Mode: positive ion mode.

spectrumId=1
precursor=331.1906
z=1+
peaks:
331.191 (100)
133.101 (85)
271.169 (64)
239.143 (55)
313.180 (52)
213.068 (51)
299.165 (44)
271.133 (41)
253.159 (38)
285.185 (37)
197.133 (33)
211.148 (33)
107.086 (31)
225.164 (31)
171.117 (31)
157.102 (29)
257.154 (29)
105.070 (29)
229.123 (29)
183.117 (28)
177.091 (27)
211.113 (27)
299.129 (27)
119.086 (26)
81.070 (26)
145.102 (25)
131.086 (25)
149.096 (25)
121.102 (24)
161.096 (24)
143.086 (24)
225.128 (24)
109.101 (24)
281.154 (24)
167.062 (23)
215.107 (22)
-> The ion is C20H27O4+. (p = 1.00). Retention time: 599 s.
Fragment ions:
- 81.070 C6H9+
- 105.070 C8H9+
- 107.086 C8H11+
- 109.101 C8H13+
- 119.086 C9H11+
- 121.102 C9H13+
- 131.086 C10H11+
- 133.101 C10H13+
- 143.086 C11H11+
- 145.102 C11H13+
- 149.096 C10H13O+
- 157.102 C12H13+
- 161.096 C11H13O+
- 171.117 C13H15+
- 177.091 C11H13O2+
- 183.117 C14H15+
- 197.133 C15H17+
- 211.113 C15H15O+
- 211.148 C16H19+
- 215.107 C14H15O2+
- 225.128 C16H17O+
- 225.164 C17H21+
- 229.123 C15H17O2+
- 239.143 C17H19O+ (C3H8O3 lost)
- 253.159 C18H21O+ (C2H6O3 lost)
- 257.154 C17H21O2+ (C3H6O2 lost)
- 271.133 C17H19O3+ (C3H8O lost)
- 271.169 C18H23O2+ (C2H4O2 lost)
- 281.154 C19H21O2+ (CH6O2 lost)
- 285.185 C19H25O2+ (CH2O2 lost)
- 299.165 C19H23O3+ (CH4O lost)
- 313.180 C20H25O3+ (H2O lost)
- 331.191 precursor

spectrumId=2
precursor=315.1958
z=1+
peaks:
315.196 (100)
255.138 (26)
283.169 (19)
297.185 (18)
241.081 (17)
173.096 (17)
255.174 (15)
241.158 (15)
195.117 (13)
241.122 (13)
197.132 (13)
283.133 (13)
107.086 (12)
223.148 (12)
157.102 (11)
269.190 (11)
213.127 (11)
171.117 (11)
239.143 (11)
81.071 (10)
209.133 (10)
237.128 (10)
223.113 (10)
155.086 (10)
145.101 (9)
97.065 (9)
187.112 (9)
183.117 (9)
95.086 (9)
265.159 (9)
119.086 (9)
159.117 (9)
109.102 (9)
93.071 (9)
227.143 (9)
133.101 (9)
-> The ion is C20H27O3+. (p = 1.00). Retention time: 606 s.
Fragment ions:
- 81.071 C6H9+
- 93.071 C7H9+
- 95.086 C7H11+
- 97.065 C6H9O+
- 107.086 C8H11+
- 109.102 C8H13+
- 119.086 C9H11+
- 133.101 C10H13+
- 145.101 C11H13+
- 155.086 C12H11+
- 157.102 C12H13+
- 159.117 C12H15+
- 171.117 C13H15+
- 173.096 C12H13O+
- 183.117 C14H15+
- 187.112 C13H15O+
- 195.117 C15H15+
- 197.132 C15H17+
- 209.133 C16H17+
- 213.127 C15H17O+
- 223.148 C17H19+ (C3H8O3 lost)
- 227.143 C16H19O+ (C4H8O2 lost)
- 237.128 C17H17O+ (C3H10O2 lost)
- 239.143 C17H19O+ (C3H8O2 lost)
- 241.122 C16H17O2+ (C4H10O lost)
- 241.158 C17H21O+ (C3H6O2 lost)
- 255.138 C17H19O2+ (C3H8O lost)
- 255.174 C18H23O+ (C2H4O2 lost)
- 265.159 C19H21O+ (CH6O2 lost)
- 269.190 C19H25O+ (CH2O2 lost)
- 283.169 C19H23O2+ (CH4O lost)
- 297.185 C20H25O2+ (H2O lost)
- 315.196 precursor

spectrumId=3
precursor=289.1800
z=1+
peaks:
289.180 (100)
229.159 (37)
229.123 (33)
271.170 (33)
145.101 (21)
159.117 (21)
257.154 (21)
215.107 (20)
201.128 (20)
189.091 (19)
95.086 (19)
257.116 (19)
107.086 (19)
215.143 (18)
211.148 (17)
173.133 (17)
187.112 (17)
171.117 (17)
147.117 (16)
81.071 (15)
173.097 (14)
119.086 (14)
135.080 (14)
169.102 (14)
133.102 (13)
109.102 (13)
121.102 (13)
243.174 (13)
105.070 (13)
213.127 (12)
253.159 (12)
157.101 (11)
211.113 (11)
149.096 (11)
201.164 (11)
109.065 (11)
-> The ion is C18H25O3+. (p = 0.99). Retention time: 607 s.
Fragment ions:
- 81.071 C6H9+
- 95.086 C7H11+
- 105.070 C8H9+
- 107.086 C8H11+
- 109.065 C7H9O+
- 109.102 C8H13+
- 119.086 C9H11+
- 121.102 C9H13+
- 133.102 C10H13+
- 135.080 C9H11O+
- 145.101 C11H13+
- 147.117 C11H15+
- 149.096 C10H13O+
- 157.101 C12H13+
- 159.117 C12H15+
- 169.102 C13H13+
- 171.117 C13H15+
- 173.097 C12H13O+
- 173.133 C13H17+
- 187.112 C13H15O+
- 189.091 C12H13O2+
- 201.128 C14H17O+ (C4H8O2 lost)
- 201.164 C15H21+ (C3H4O3 lost)
- 211.113 C15H15O+ (C3H10O2 lost)
- 213.127 C15H17O+ (C3H8O2 lost)
- 215.107 C14H15O2+ (C4H10O lost)
- 215.143 C15H19O+ (C3H6O2 lost)
- 229.123 C15H17O2+ (C3H8O lost)
- 229.159 C16H21O+ (C2H4O2 lost)
- 243.174 C17H23O+ (CH2O2 lost)
- 253.159 C18H21O+ (2 H2O lost)
- 257.154 C17H21O2+ (CH4O lost)
- 271.170 C18H23O2+ (H2O lost)
- 289.180 precursor

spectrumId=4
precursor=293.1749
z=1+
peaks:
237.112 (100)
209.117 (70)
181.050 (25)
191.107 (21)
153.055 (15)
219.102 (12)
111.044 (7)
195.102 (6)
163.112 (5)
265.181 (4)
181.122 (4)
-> The ion is C17H25O4+. (p = 0.99). Retention time: 610 s.
Fragment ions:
- 111.044 C6H7O2+
- 153.055 C8H9O3+
- 163.112 C11H15O+
- 181.050 C9H9O4+
- 181.122 C11H17O2+
- 191.107 C12H15O2+
- 195.102 C11H15O3+ (C6H10O lost)
- 209.117 C12H17O3+ (C5H8O lost)
- 219.102 C13H15O3+ (C4H10O lost)
- 237.112 C13H17O4+ (C4H8 lost)
- 265.181 C16H25O3+ (CO lost)

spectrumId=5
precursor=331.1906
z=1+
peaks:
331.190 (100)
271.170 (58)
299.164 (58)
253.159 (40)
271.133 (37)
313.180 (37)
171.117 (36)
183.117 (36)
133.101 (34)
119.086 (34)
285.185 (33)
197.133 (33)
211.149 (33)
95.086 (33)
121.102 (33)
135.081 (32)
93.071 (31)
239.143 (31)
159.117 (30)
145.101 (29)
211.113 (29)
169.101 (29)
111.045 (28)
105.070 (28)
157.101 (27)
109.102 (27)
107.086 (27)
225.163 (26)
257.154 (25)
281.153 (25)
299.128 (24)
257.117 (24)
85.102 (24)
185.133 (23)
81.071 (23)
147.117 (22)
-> The ion is C20H27O4+. (p = 1.00). Retention time: 611 s.
Fragment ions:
- 81.071 C6H9+
- 85.102 C6H13+
- 93.071 C7H9+
- 95.086 C7H11+
- 105.070 C8H9+
- 107.086 C8H11+
- 109.102 C8H13+
- 111.045 C6H7O2+
- 119.086 C9H11+
- 121.102 C9H13+
- 133.101 C10H13+
- 135.081 C9H11O+
- 145.101 C11H13+
- 147.117 C11H15+
- 157.101 C12H13+
- 159.117 C12H15+
- 169.101 C13H13+
- 171.117 C13H15+
- 183.117 C14H15+
- 185.133 C14H17+
- 197.133 C15H17+
- 211.113 C15H15O+
- 211.149 C16H19+
- 239.143 C17H19O+ (C3H8O3 lost)
- 253.159 C18H21O+ (C2H6O3 lost)
- 257.117 C16H17O3+ (C4H10O lost)
- 257.154 C17H21O2+ (C3H6O2 lost)
- 271.133 C17H19O3+ (C3H8O lost)
- 271.170 C18H23O2+ (C2H4O2 lost)
- 285.185 C19H25O2+ (CH2O2 lost)
- 299.164 C19H23O3+ (CH4O lost)
- 313.180 C20H25O3+ (H2O lost)
- 331.190 precursor

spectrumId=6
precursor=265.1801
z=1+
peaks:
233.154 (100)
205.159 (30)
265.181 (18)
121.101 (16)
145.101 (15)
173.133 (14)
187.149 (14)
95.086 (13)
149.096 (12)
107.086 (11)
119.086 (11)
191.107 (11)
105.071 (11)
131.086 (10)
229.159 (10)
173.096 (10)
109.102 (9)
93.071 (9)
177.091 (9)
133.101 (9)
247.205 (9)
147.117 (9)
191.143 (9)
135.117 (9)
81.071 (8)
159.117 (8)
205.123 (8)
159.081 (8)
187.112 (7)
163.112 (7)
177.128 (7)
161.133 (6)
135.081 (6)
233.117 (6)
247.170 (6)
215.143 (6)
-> Likely formula C16H24O3 ([M+H]+, ion C16H25O3+). (p = 0.89). Retention time: 613 s.
Fragment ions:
- 81.071 C6H9+
- 93.071 C7H9+
- 95.086 C7H11+
- 105.071 C8H9+
- 107.086 C8H11+
- 109.102 C8H13+
- 119.086 C9H11+
- 121.101 C9H13+
- 131.086 C10H11+
- 133.101 C10H13+
- 135.081 C9H11O+
- 135.117 C10H15+
- 145.101 C11H13+
- 147.117 C11H15+
- 149.096 C10H13O+
- 159.117 C12H15+
- 161.133 C12H17+
- 163.112 C11H15O+
- 173.133 C13H17+ (C3H8O3 lost)
- 177.091 C11H13O2+ (C5H12O lost)
- 177.128 C12H17O+ (C4H8O2 lost)
- 187.112 C13H15O+ (C3H10O2 lost)
- 187.149 C14H19+ (C2H6O3 lost)
- 191.107 C12H15O2+ (C4H10O lost)
- 191.143 C13H19O+ (C3H6O2 lost)
- 205.123 C13H17O2+ (C3H8O lost)
- 205.159 C14H21O+ (C2H4O2 lost)
- 215.143 C15H19O+ (CH6O2 lost)
- 229.159 C16H21O+ (2 H2O lost)
- 233.154 C15H21O2+ (CH4O lost)
- 247.170 C16H23O2+ (H2O lost)
- 265.181 precursor

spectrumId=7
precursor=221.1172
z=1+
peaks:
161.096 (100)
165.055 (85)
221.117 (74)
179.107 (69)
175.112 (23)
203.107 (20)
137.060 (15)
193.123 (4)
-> The ion is C13H17O3+. (p = 1.00). Retention time: 621 s.
Fragment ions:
- 137.060 C8H9O2+ (C5H8O lost)
- 161.096 C11H13O+ (C2H4O2 lost)
- 165.055 C9H9O3+ (C4H8 lost)
- 175.112 C12H15O+ (CH2O2 lost)
- 179.107 C11H15O2+ (C2H2O lost)
- 193.123 C12H17O2+ (CO lost)
- 203.107 C13H15O2+ (H2O lost)
- 221.117 precursor

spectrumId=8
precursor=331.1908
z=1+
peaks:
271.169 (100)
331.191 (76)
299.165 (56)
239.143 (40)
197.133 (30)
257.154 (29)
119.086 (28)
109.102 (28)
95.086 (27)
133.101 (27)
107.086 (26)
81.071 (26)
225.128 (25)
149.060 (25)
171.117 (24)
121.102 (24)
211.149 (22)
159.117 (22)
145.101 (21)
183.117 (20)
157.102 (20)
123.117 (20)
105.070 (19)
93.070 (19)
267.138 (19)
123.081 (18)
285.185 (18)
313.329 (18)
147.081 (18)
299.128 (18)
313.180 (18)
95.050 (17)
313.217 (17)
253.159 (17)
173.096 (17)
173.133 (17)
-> The ion is C20H27O4+. (p = 1.00). Retention time: 623 s.
Fragment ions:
- 81.071 C6H9+
- 93.070 C7H9+
- 95.050 C6H7O+
- 95.086 C7H11+
- 105.070 C8H9+
- 107.086 C8H11+
- 109.102 C8H13+
- 119.086 C9H11+
- 121.102 C9H13+
- 123.081 C8H11O+
- 123.117 C9H15+
- 133.101 C10H13+
- 145.101 C11H13+
- 147.081 C10H11O+
- 149.060 C9H9O2+
- 157.102 C12H13+
- 159.117 C12H15+
- 171.117 C13H15+
- 173.096 C12H13O+
- 173.133 C13H17+
- 183.117 C14H15+
- 197.133 C15H17+
- 211.149 C16H19+
- 225.128 C16H17O+
- 239.143 C17H19O+ (C3H8O3 lost)
- 253.159 C18H21O+ (C2H6O3 lost)
- 257.154 C17H21O2+ (C3H6O2 lost)
- 267.138 C18H19O2+ (C2H8O2 lost)
- 271.169 C18H23O2+ (C2H4O2 lost)
- 285.185 C19H25O2+ (CH2O2 lost)
- 299.165 C19H23O3+ (CH4O lost)
- 313.180 C20H25O3+ (H2O lost)
- 331.191 precursor

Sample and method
Source given for the study: environmental samples
Mass spectrometer: Q Exactive
Preparation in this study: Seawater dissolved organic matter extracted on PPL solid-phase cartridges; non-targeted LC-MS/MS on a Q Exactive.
Extract: PPL solid-phase extraction
Material: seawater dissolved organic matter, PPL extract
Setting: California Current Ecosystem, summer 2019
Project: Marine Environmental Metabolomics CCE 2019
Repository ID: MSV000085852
